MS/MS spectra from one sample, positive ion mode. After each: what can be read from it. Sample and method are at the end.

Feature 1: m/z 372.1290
81.0337 3
85.0277 3
97.0285 2
106.0282 24 C6H4NO+
109.0277 6 C6H5O2+
124.0390 46 C6H6NO2+
125.0426 3
127.0391 10 C6H7O3+
145.0487 3
147.0451 5
166.0516 2
232.0627 6
250.0712 67 C12H12NO5+
251.0745 6
268.0824 100 C12H14NO6+
269.0859 9
286.0924 6 C12H16NO7+
372.1291 34 precursor
Assignment: C16H22NO9+; most likely C16H21NO9 as [M+H]+. No structure assigned. Retention 1.6 min.
Possible structures for C16H21NO9 [M+H]+ (probability): CC(C)(OC1OC(COC(=O)c2cccnc2)C(O)C(O)C1O)C(=O)O (in silico) 0.13; other 0.87

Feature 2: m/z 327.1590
105.0329 4 C7H5O+
147.0447 3 C9H7O2+
183.0789 3
203.0342 3 C11H7O4+
211.0732 7
239.0705 23 C15H11O3+
240.0751 3
241.0484 6 C14H9O4+
253.0848 4 C16H13O3+
255.0638 10 C15H11O4+
259.0942 5
271.0976 19 C16H15O4+
272.1019 5
285.1115 14 C17H17O4+
286.1158 3
297.1131 15 C18H17O4+
298.1165 3
327.1595 100 precursor
Assignment: C20H23O4+; most likely C20H22O4 as [M+H]+. No structure assigned. Retention 1.6 min.
Possible structures for C20H22O4 [M+H]+ (probability): Dentatin, C=CC(C)(C)c1c2c(c(OC)c3ccc(=O)oc13)C=CC(C)(C)O2 0.29; C=CC(C)(C)c1c(OC)c2c(c3ccc(=O)oc13)OC(C)(C)C=C2 0.17; other 0.54

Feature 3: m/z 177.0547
89.0390 7 C7H5+
93.0673 3
105.0700 6 C8H9+
115.0567 3
117.0336 25 C8H5O+
119.0873 4
134.0598 5
134.1046 4
135.0385 3
144.8257 4
145.0281 53 C9H5O2+
146.0349 5
149.0621 15
149.1334 6
150.0281 4
159.1088 3
161.1315 4
177.0551 100 precursor
Assignment: Ion formula C10H9O3+; adduct and structure open. Possibly formed in the source. Retention 1.7 min.

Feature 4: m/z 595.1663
176.0709 64
274.0696 49 C11H14O8+•
295.0588 35 C17H11O5+
325.0718 58 C18H13O6+
337.0694 50 C19H13O6+
349.0734 32
351.0869 35 C20H15O6+
355.0842 33
379.0791 64
421.0901 30
439.1060 39 C16H23O14+
457.1139 80 C23H21O10+
475.1224 43 C23H23O11+
511.1269 31
559.1473 40 C27H27O13+
577.1551 100 C27H29O14+
578.1567 43
595.1614 58 precursor
Assignment: Ion formula C27H31O15+; adduct and structure open. Retention 1.7 min.

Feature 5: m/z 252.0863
88.0389 31 C3H6NO2+
91.0537 46 C7H7+
92.0562 4
105.0326 9
107.0490 3
116.0334 12 C4H6NO3+
119.0492 4
124.0386 3
127.0411 4
134.0445 100 C4H8NO4+
135.0455 9
136.0487 2
181.0727 3
192.0651 3
206.0836 7
234.0759 26 C12H12NO4+
234.1135 4
252.0849 17 precursor
Assignment: Level 3: C12H13NO5 | [M+H]+ | Phenylacetylaspartic acid or isomer | C(CC(=O)O)(NC(=O)Cc1ccccc1)C(=O)O. (Carboxylic acids and derivatives). Retention 1.7 min.

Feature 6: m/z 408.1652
85.0282 3 C4H5O2+
105.0175 3
127.0364 3
162.0551 10 C9H8NO2+
163.0383 6 C9H7O3+
174.0549 26 C10H8NO2+
175.0384 9 C10H7O3+
175.0545 5
186.0549 8 C11H8NO2+
186.0964 2
210.0910 2
213.0772 2
228.1021 50 C14H14NO2+
229.1030 7
245.0796 6
246.1123 61 C14H16NO3+
247.1158 8
408.1657 100 precursor
Assignment: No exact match. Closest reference: Columbianetin glucopyranoside, CC(C)(OC1OC(CO)C(O)C(O)C1O)C1Cc2c(ccc3ccc(=O)oc23)O1 ([M+H]+ 409.1493), shifted by -0.9840 (+HN -O). So [M+H]+ of C20H25NO8. Treat the relationship as a lead only. Retention 1.7 min.

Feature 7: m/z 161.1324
75.0262 2
79.0533 3 C6H7+
81.0706 11 C6H9+
91.0528 3
95.0875 3
103.0536 3 C8H7+
105.0689 32 C8H9+
107.0837 6
117.0691 3 C9H9+
119.0851 22 C9H11+
129.0726 2
132.0922 2
133.1014 14 C10H13+
145.0993 1
146.0371 1
155.0620 1
159.1172 2
161.1330 100 precursor
Assignment: Ion formula C12H17+; adduct and structure open. Retention 1.7 min.

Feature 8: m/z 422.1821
85.0270 2
130.0650 5 C9H8N+
158.0588 2
176.0707 5 C10H10NO2+
182.0967 2
188.0707 22 C11H10NO2+
189.0753 4
192.0808 3
199.0982 2
210.0911 9 C14H12NO+
211.0985 3
212.0702 8 C13H10NO2+
227.0941 2
242.1177 77 C15H16NO2+
243.1216 15
260.1289 50 C15H18NO3+
261.1320 7
422.1819 100 precursor
Assignment: C21H28NO8+; most likely C21H27NO8 as [M+H]+. No structure assigned. Likely class: Quinolines and derivatives. Retention 1.8 min.
Possible structures for C21H27NO8 [M+H]+ (probability): COc1c2c(nc3ccccc13)OC(C)(C)C(OC1OC(CO)C(O)C(O)C1O)C2 (in silico) 0.12; other 0.88

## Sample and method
Organism or sample type: Citrus sinensis
Instrument: maXis 4G
Preparation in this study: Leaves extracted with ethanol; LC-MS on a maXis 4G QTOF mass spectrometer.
Run details: material: leaf; extract: ethanol; method: maXis 4G LC-MS
Project: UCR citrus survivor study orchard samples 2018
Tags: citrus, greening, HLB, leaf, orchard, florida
